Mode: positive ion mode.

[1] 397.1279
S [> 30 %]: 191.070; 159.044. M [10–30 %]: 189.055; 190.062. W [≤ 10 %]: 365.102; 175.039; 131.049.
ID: Composition C22H21O7+; not identified further. Retention time: 279 s.
Peaks: 131.049: C9H7O+; 159.044: C10H7O2+; 175.039: C10H7O3+; 189.055: C11H9O3+; 190.062: C11H10O3+•; 191.070: C11H11O3+; 365.102: C21H17O6+ (loss of CH4O)

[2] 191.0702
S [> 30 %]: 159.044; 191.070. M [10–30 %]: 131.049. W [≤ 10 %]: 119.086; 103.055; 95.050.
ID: Level 3: related to the [M+H-H2O]+ ion of Sinapyl alcohol, COc1cc(C=CCO)cc(OC)c1O, with -H2 (-2.0157 Da). That gives C11H11O3+. The link is tentative. Possibly an in-source product of scan 1. Retention time: 280 s.
Peaks: 95.050: C6H7O+ (loss of C5H4O2); 103.055: C8H7+ (loss of C3H4O3); 119.086: C9H11+ (loss of C2O3); 131.049: C9H7O+ (loss of C2H4O2); 159.044: C10H7O2+ (loss of CH4O); 191.070: C11H11O3+ (precursor)

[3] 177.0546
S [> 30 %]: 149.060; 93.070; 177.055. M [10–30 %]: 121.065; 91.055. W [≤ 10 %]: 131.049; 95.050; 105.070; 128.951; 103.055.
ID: Composition C10H9O3+; not identified further. Class: Benzofurans. Retention time: 280 s.
Peaks: 91.055: C7H7+ (loss of C3H2O3); 93.070: C7H9+ (loss of C3O3); 95.050: C6H7O+ (loss of C4H2O2); 103.055: C8H7+ (loss of C2H2O3); 105.070: C8H9+ (loss of C2O3); 121.065: C8H9O+ (loss of C2O2); 131.049: C9H7O+ (loss of CH2O2); 149.060: C9H9O2+ (loss of CO); 177.055: C10H9O3+ (precursor)

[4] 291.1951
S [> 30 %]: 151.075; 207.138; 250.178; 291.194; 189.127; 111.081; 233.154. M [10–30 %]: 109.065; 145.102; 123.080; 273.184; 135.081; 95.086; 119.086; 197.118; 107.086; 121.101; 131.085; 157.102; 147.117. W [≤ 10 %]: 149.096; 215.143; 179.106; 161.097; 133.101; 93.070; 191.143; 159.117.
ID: Composition C18H27O3+; not identified further. Retention time: 280 s.
Peaks: 93.070: C7H9+; 95.086: C7H11+; 107.086: C8H11+; 109.065: C7H9O+; 111.081: C7H11O+; 119.086: C9H11+; 121.101: C9H13+; 123.080: C8H11O+; 131.085: C10H11+; 133.101: C10H13+; 135.081: C9H11O+; 145.102: C11H13+; 147.117: C11H15+; 149.096: C10H13O+; 151.075: C9H11O2+; 157.102: C12H13+; 159.117: C12H15+; 161.097: C11H13O+; 179.106: C11H15O2+; 189.127: C13H17O+; 191.143: C13H19O+; 197.118: C11H17O3+ (loss of C7H10); 207.138: C13H19O2+ (loss of C5H8O); 215.143: C15H19O+ (loss of C3H8O2); 233.154: C15H21O2+ (loss of C3H6O); 273.184: C18H25O2+ (loss of H2O); 291.194: C18H27O3+ (precursor)

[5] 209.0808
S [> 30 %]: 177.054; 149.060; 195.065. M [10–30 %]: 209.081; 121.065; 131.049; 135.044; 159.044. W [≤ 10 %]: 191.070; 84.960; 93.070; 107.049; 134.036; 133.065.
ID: Composition C11H13O4+; not identified further. Possibly formed in the source. Retention time: 281 s.
Peaks: 93.070: C7H9+; 107.049: C7H7O+; 121.065: C8H9O+ (loss of C3H4O3); 131.049: C9H7O+ (loss of C2H6O3); 133.065: C9H9O+ (loss of C2H4O3); 135.044: C8H7O2+ (loss of C3H6O2); 149.060: C9H9O2+ (loss of C2H4O2); 159.044: C10H7O2+ (loss of CH6O2); 177.054: C10H9O3+ (loss of CH4O); 191.070: C11H11O3+ (loss of H2O); 195.065: C10H11O4+ (loss of CH2); 209.081: C11H13O4+ (precursor)

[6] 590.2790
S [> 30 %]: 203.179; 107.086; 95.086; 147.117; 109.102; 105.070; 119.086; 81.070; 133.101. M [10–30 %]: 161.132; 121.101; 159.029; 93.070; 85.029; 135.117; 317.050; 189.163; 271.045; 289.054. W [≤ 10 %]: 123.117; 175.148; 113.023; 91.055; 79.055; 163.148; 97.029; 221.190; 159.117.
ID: C27H44NO13+; most likely C27H40O13 as [M+NH4]+. No structure assigned. Retention time: 281 s.
Peaks: 79.055: C6H7+; 81.070: C6H9+; 85.029: C4H5O2+; 91.055: C7H7+; 93.070: C7H9+; 95.086: C7H11+; 97.029: C5H5O2+; 105.070: C8H9+; 107.086: C8H11+; 109.102: C8H13+; 113.023: C5H5O3+; 119.086: C9H11+; 121.101: C9H13+; 123.117: C9H15+; 133.101: C10H13+; 135.117: C10H15+; 147.117: C11H15+; 159.029: C6H7O5+; 159.117: C12H15+; 161.132: C12H17+; 163.148: C12H19+; 175.148: C13H19+; 189.163: C14H21+; 203.179: C15H23+; 221.190: C15H25O+; 271.045: C11H11O8+; 317.050: C12H13O10+

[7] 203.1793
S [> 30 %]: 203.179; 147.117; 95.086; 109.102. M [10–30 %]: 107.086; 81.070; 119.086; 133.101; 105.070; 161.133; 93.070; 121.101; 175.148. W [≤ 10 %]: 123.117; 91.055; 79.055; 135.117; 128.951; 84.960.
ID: Composition C15H23+; not identified further. Retention time: 282 s.
Peaks: 79.055: C6H7+; 81.070: C6H9+; 91.055: C7H7+; 93.070: C7H9+; 95.086: C7H11+; 105.070: C8H9+ (loss of C7H14); 107.086: C8H11+ (loss of C7H12); 109.102: C8H13+ (loss of C7H10); 119.086: C9H11+ (loss of C6H12); 121.101: C9H13+ (loss of C6H10); 123.117: C9H15+ (loss of C6H8); 133.101: C10H13+ (loss of C5H10); 135.117: C10H15+ (loss of C5H8); 147.117: C11H15+ (loss of C4H8); 161.133: C12H17+ (loss of C3H6); 175.148: C13H19+ (loss of C2H4); 203.179: C15H23+ (precursor)

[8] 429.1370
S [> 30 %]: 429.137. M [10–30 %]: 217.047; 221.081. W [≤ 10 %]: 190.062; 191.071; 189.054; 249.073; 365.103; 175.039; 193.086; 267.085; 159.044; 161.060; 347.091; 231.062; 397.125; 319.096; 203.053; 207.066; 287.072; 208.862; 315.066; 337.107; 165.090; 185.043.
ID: C17H26NaO11+; most likely C17H26O11 as [M+Na]+. No structure assigned. Class: Prenol lipids. Another ion of the same compound would help confirm this. Retention time: 283 s.
Peaks: 159.044: C10H7O2+; 161.060: C10H9O2+; 175.039: C10H7O3+; 185.043: C6H10NaO5+; 189.054: C11H9O3+; 190.062: C11H10O3+•; 191.071: C11H11O3+; 193.086: C11H13O3+; 203.053: C6H12NaO6+; 207.066: C11H11O4+; 217.047: C10H10NaO4+; 221.081: C12H13O4+; 231.062: C11H12NaO4+; 249.073: C11H14NaO5+; 267.085: C11H16NaO6+; 429.137: C17H26NaO11+ (precursor)

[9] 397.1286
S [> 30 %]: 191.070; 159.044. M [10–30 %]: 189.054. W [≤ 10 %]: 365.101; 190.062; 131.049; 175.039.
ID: Composition C22H21O7+; not identified further. Retention time: 285 s.
Peaks: 131.049: C9H7O+; 159.044: C10H7O2+; 175.039: C10H7O3+; 189.054: C11H9O3+; 191.070: C11H11O3+; 365.101: C21H17O6+ (loss of CH4O)

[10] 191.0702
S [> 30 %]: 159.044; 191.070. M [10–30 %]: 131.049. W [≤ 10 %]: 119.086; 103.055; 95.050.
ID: Level 3: related to the [M+H-H2O]+ ion of Sinapyl alcohol, COc1cc(C=CCO)cc(OC)c1O, with -H2 (-2.0157 Da). That gives C11H11O3+. The formula is firmer than the structure. Co-elutes with scan 9, which gives this ion as a fragment: possibly formed in the source. Retention time: 285 s.
Peaks: 95.050: C6H7O+ (loss of C5H4O2); 103.055: C8H7+ (loss of C3H4O3); 119.086: C9H11+ (loss of C2O3); 131.049: C9H7O+ (loss of C2H4O2); 159.044: C10H7O2+ (loss of CH4O); 191.070: C11H11O3+ (precursor)

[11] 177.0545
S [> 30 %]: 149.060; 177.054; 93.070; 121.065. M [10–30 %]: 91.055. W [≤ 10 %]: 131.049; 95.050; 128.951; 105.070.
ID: Composition C10H9O3+; not identified further. Class: Benzofurans. Retention time: 286 s.
Peaks: 91.055: C7H7+ (loss of C3H2O3); 93.070: C7H9+ (loss of C3O3); 95.050: C6H7O+ (loss of C4H2O2); 105.070: C8H9+ (loss of C2O3); 121.065: C8H9O+ (loss of C2O2); 131.049: C9H7O+ (loss of CH2O2); 149.060: C9H9O2+ (loss of CO); 177.054: C10H9O3+ (precursor)

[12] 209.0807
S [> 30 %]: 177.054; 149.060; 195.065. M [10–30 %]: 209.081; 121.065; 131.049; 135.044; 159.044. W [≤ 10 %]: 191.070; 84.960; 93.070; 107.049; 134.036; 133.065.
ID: Composition C11H13O4+; not identified further. Retention time: 286 s.
Peaks: 93.070: C7H9+; 107.049: C7H7O+; 121.065: C8H9O+ (loss of C3H4O3); 131.049: C9H7O+ (loss of C2H6O3); 133.065: C9H9O+ (loss of C2H4O3); 135.044: C8H7O2+ (loss of C3H6O2); 149.060: C9H9O2+ (loss of C2H4O2); 159.044: C10H7O2+ (loss of CH6O2); 177.054: C10H9O3+ (loss of CH4O); 191.070: C11H11O3+ (loss of H2O); 195.065: C10H11O4+ (loss of CH2); 209.081: C11H13O4+ (precursor)

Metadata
Organism: Stachytarpheta cayennensis
Acquired on: Q Exactive
Sample metadata: material: plant; method: C18 reverse phase, positive mode, Q Exactive; extract: methanol-water (4:1); latitude and longitude as deposited: 21.64 N, 158.05 W
Title: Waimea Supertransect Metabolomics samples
